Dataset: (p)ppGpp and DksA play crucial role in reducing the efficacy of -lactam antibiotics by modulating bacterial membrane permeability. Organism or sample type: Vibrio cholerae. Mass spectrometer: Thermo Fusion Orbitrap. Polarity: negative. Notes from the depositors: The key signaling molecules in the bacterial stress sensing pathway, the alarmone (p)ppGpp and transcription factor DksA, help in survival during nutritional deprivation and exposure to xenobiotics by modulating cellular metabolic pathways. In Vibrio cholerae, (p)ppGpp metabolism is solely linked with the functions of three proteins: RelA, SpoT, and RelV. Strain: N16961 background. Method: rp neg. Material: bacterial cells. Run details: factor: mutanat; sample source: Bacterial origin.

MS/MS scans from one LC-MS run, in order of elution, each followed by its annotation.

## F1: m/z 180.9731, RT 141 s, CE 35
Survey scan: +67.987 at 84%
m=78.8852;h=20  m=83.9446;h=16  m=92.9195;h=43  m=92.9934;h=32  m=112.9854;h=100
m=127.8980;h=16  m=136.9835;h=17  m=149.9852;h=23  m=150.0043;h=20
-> Ion formula C3HF3NaO4-; adduct and structure open. This ion alone may not settle the call.
Fragment ions: 136.9835: C2HF3NaO2- (loss of CO2); 112.9854: C2F3O2- (loss of CHNaO2)

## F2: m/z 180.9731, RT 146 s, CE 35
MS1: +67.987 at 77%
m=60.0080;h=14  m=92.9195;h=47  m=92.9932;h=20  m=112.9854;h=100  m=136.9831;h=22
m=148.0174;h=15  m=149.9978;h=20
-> Ion formula C3HF3NaO4-; adduct and structure open. Likely class: Carboxylic acids and derivatives. This ion alone may not settle the call.
Fragment ions: 136.9831: C2HF3NaO2- (loss of CO2); 112.9854: C2F3O2- (loss of CHNaO2)

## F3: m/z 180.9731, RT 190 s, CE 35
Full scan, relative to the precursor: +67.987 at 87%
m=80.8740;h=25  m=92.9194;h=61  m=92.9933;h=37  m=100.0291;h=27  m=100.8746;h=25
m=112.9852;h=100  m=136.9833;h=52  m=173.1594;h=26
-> Ion formula C3HF3NaO4-; adduct and structure open. Likely class: Carboxylic acids and derivatives. This ion alone may not settle the call.
Fragment ions: 136.9833: C2HF3NaO2- (loss of CO2); 112.9852: C2F3O2- (loss of CHNaO2)

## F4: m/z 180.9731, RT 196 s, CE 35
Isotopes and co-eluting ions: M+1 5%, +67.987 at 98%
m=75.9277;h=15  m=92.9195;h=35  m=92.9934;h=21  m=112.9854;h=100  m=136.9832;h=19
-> Ion formula C3HF3NaO4-; adduct and structure open. This ion alone may not settle the call.
Fragment ions: 136.9832: C2HF3NaO2- (loss of CO2); 112.9854: C2F3O2- (loss of CHNaO2)

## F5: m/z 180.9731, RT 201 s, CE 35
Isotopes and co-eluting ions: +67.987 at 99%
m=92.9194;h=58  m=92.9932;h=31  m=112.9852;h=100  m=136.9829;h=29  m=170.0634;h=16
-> Ion formula C3HF3NaO4-; adduct and structure open. This ion alone may not settle the call.
Fragment ions: 136.9829: C2HF3NaO2- (loss of CO2); 112.9852: C2F3O2- (loss of CHNaO2)

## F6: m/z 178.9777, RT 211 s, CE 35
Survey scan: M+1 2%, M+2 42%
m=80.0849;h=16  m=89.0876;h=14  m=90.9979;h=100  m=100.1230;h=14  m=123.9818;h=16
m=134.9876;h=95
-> No annotation.

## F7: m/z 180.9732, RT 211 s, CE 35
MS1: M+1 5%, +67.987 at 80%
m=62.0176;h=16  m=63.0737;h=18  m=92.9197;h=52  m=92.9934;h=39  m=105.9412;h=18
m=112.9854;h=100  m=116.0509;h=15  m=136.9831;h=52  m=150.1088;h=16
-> Ion formula C3HF3NaO4-; adduct and structure open. Likely class: Carboxylic acids and derivatives. This ion alone may not settle the call.
Fragment ions: 136.9831: C2HF3NaO2- (loss of CO2); 112.9854: C2F3O2- (loss of CHNaO2)

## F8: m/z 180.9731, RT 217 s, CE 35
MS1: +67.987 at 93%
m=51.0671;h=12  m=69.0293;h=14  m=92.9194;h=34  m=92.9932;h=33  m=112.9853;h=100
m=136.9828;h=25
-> Ion formula C3HF3NaO4-; adduct and structure open. This ion alone may not settle the call.
Fragment ions: 136.9828: C2HF3NaO2- (loss of CO2); 112.9853: C2F3O2- (loss of CHNaO2)

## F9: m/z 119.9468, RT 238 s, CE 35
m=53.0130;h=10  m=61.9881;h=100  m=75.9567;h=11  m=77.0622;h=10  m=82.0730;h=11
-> Not annotated.

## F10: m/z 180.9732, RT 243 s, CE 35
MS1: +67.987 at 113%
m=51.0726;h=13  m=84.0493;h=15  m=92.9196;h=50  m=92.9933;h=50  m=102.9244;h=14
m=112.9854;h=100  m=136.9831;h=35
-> Ion formula C3HF3NaO4-; adduct and structure open. This ion alone may not settle the call.
Fragment ions: 136.9831: C2HF3NaO2- (loss of CO2); 112.9854: C2F3O2- (loss of CHNaO2)

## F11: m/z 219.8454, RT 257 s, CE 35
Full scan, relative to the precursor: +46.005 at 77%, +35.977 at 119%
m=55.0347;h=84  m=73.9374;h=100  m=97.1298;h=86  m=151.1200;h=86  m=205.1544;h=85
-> No confident match or formula.

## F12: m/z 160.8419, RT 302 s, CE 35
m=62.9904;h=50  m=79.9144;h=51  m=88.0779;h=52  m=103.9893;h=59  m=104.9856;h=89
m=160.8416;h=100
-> No annotation.

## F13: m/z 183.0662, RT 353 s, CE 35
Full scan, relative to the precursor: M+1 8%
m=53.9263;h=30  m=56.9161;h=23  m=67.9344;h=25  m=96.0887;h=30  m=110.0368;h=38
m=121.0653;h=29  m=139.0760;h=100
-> Ion C9H11O4-, likely [M-H]- of C9H12O4; structure open.
Fragment ions: 139.0760: C8H11O2- (loss of CO2); 121.0653: C8H9O- (loss of CH2O3); 110.0368: C6H6O2-•

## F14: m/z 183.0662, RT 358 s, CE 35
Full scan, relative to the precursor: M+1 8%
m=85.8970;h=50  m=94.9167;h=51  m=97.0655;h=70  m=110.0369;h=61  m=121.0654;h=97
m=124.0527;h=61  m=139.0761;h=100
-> Ion C9H11O4-, likely [M-H]- of C9H12O4; structure open.
Fragment ions: 139.0761: C8H11O2- (loss of CO2); 124.0527: C7H8O2-•; 121.0654: C8H9O- (loss of CH2O3); 110.0369: C6H6O2-•; 97.0655: C6H9O- (loss of C3H2O3)

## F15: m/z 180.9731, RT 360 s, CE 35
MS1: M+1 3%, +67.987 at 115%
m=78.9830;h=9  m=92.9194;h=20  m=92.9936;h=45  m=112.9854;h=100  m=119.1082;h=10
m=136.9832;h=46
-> Ion formula C3HF3NaO4-; adduct and structure open. This ion alone may not settle the call.
Fragment ions: 136.9832: C2HF3NaO2- (loss of CO2); 112.9854: C2F3O2- (loss of CHNaO2); 78.9830: CFO3-

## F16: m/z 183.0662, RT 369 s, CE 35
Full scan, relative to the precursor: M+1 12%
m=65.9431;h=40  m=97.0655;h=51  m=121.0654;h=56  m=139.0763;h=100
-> Ion C9H11O4-, likely [M-H]- of C9H12O4; structure open.
Fragment ions: 139.0763: C8H11O2- (loss of CO2); 121.0654: C8H9O- (loss of CH2O3); 97.0655: C6H9O- (loss of C3H2O3)

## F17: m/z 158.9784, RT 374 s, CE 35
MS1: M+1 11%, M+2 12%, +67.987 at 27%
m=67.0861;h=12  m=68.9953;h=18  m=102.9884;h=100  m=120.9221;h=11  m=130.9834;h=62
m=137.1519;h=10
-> Not annotated.

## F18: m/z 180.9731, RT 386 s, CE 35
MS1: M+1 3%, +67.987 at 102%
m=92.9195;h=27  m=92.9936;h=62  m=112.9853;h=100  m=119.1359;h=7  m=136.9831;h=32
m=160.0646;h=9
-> Ion formula C3HF3NaO4-; adduct and structure open. This ion alone may not settle the call.
Fragment ions: 136.9831: C2HF3NaO2- (loss of CO2); 112.9853: C2F3O2- (loss of CHNaO2)

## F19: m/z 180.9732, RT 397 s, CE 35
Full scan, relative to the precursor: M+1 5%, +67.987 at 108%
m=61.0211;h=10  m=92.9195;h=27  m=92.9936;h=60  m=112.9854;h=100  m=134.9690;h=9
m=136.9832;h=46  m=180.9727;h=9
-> Ion formula C3HF3NaO4-; adduct and structure open. This ion alone may not settle the call.
Fragment ions: 180.9727: C3HF3NaO4- precursor; 136.9832: C2HF3NaO2- (loss of CO2); 112.9854: C2F3O2- (loss of CHNaO2)

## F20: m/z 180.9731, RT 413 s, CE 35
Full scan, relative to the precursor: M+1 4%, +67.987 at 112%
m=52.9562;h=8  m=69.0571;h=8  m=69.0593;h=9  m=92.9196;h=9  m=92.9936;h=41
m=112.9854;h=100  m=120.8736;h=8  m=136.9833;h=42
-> Ion formula C3HF3NaO4-; adduct and structure open. This ion alone may not settle the call.
Fragment ions: 136.9833: C2HF3NaO2- (loss of CO2); 112.9854: C2F3O2- (loss of CHNaO2)

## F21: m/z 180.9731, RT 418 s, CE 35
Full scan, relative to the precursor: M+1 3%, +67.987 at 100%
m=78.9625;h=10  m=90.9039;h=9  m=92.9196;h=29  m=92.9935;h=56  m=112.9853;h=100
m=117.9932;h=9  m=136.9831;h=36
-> Ion formula C3HF3NaO4-; adduct and structure open. This ion alone may not settle the call.
Fragment ions: 136.9831: C2HF3NaO2- (loss of CO2); 112.9853: C2F3O2- (loss of CHNaO2)

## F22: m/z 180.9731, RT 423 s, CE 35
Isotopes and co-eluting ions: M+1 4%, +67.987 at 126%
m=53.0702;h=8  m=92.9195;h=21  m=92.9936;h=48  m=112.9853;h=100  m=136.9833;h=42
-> Ion formula C3HF3NaO4-; adduct and structure open. This ion alone may not settle the call.
Fragment ions: 136.9833: C2HF3NaO2- (loss of CO2); 112.9853: C2F3O2- (loss of CHNaO2)

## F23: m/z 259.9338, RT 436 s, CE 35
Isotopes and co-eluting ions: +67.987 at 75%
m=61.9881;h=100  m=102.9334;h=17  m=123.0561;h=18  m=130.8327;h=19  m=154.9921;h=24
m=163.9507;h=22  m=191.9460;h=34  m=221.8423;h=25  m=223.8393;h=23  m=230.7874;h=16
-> Unknown.

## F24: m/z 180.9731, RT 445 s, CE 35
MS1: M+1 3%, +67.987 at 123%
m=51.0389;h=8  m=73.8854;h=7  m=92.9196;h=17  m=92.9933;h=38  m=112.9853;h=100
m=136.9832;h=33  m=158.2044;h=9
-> Ion formula C3HF3NaO4-; adduct and structure open. This ion alone may not settle the call.
Fragment ions: 136.9832: C2HF3NaO2- (loss of CO2); 112.9853: C2F3O2- (loss of CHNaO2)

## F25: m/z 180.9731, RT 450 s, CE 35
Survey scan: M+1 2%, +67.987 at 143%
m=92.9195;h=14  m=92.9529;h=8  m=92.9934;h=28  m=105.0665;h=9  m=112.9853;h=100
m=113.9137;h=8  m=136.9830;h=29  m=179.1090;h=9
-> Ion formula C3HF3NaO4-; adduct and structure open. This ion alone may not settle the call.
Fragment ions: 136.9830: C2HF3NaO2- (loss of CO2); 112.9853: C2F3O2- (loss of CHNaO2)

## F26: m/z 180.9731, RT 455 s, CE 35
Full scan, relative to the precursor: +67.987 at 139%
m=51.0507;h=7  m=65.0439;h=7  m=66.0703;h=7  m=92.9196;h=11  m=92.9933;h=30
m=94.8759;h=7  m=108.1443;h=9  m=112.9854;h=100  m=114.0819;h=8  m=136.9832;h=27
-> Ion formula C3HF3NaO4-; adduct and structure open. This ion alone may not settle the call.
Fragment ions: 136.9832: C2HF3NaO2- (loss of CO2); 112.9854: C2F3O2- (loss of CHNaO2)

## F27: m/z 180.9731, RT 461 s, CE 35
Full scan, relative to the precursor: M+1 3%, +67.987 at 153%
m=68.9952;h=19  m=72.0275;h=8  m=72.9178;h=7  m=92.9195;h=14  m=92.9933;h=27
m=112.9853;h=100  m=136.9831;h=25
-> Ion formula C3HF3NaO4-; adduct and structure open. Likely class: Carboxylic acids and derivatives. This ion alone may not settle the call.
Fragment ions: 136.9831: C2HF3NaO2- (loss of CO2); 112.9853: C2F3O2- (loss of CHNaO2); 68.9952: CF3-

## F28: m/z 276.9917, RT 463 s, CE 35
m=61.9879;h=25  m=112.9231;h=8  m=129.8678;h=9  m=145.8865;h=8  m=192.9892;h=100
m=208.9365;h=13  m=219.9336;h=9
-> No confident match or formula.

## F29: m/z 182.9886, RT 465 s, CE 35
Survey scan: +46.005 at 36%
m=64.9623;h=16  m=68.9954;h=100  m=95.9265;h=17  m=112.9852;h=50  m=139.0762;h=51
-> Ion formula C3HF6O2-; adduct and structure open.
Fragment ions: 112.9852: C2F3O2- (loss of CHF3); 68.9954: CF3-

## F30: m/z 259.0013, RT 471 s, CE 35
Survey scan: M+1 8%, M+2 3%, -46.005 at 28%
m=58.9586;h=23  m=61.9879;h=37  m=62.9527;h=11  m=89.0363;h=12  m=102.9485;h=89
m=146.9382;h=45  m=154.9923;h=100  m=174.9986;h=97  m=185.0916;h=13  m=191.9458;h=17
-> Not annotated.

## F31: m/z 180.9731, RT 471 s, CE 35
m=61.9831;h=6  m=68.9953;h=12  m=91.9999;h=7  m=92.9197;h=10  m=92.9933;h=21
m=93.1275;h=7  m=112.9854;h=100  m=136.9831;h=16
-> Ion formula C3HF3NaO4-; adduct and structure open. Likely class: Carboxylic acids and derivatives. This ion alone may not settle the call.
Fragment ions: 136.9831: C2HF3NaO2- (loss of CO2); 112.9854: C2F3O2- (loss of CHNaO2); 68.9953: CF3-

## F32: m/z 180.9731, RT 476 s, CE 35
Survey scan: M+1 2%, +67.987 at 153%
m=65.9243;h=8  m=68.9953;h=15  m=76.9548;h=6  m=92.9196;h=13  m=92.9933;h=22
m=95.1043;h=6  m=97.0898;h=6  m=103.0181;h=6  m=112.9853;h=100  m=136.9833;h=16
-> Ion formula C3HF3NaO4-; adduct and structure open. Likely class: Carboxylic acids and derivatives. This ion alone may not settle the call.
Fragment ions: 136.9833: C2HF3NaO2- (loss of CO2); 112.9853: C2F3O2- (loss of CHNaO2); 68.9953: CF3-

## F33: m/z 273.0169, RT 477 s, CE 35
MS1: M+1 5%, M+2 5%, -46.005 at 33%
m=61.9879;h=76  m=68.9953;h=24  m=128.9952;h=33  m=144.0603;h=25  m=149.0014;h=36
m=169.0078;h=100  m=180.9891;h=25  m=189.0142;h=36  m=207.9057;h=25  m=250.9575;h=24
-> No confident match or formula.

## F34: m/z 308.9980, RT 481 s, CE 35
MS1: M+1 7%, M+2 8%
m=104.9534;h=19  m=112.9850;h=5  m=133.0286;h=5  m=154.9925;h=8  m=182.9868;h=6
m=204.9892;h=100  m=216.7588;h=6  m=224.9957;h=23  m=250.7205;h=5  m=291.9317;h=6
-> Ion C7H5F7NaO4-, likely [M-H+HCOONa]- of C6H5F7O2; structure open. This ion alone may not settle the call.
Fragment ions: 224.9957: C6H3F5NaO2- (loss of CH2F2O2); 182.9868: C6F5O-

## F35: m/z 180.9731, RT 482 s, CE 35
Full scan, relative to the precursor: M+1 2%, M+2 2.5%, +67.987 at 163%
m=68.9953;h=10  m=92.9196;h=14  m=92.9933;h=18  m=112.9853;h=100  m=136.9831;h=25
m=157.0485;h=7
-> Ion formula C3HF3NaO4-; adduct and structure open. Likely class: Carboxylic acids and derivatives. This ion alone may not settle the call.
Fragment ions: 136.9831: C2HF3NaO2- (loss of CO2); 112.9853: C2F3O2- (loss of CHNaO2); 68.9953: CF3-

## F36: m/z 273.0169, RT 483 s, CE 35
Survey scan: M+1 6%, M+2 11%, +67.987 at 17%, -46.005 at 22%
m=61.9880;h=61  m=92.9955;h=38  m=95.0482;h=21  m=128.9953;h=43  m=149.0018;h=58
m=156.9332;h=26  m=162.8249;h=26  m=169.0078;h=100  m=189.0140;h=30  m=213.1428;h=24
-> No confident match or formula.

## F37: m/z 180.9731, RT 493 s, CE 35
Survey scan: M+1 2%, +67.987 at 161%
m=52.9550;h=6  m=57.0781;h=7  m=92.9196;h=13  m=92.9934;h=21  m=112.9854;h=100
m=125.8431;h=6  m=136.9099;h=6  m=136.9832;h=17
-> Ion formula C3HF3NaO4-; adduct and structure open. This ion alone may not settle the call.
Fragment ions: 136.9832: C2HF3NaO2- (loss of CO2); 112.9854: C2F3O2- (loss of CHNaO2)

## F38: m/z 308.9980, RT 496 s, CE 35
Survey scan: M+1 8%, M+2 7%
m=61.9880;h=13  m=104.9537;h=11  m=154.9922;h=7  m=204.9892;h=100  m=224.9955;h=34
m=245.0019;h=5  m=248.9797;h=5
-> Ion formula C7H5F7NaO4-; adduct and structure open. This ion alone may not settle the call.
Fragment ions: 248.9797: C7F7O2- (loss of H5NaO2); 245.0019: C6H4F6NaO2- (loss of CHFO2); 224.9955: C6H3F5NaO2- (loss of CH2F2O2)
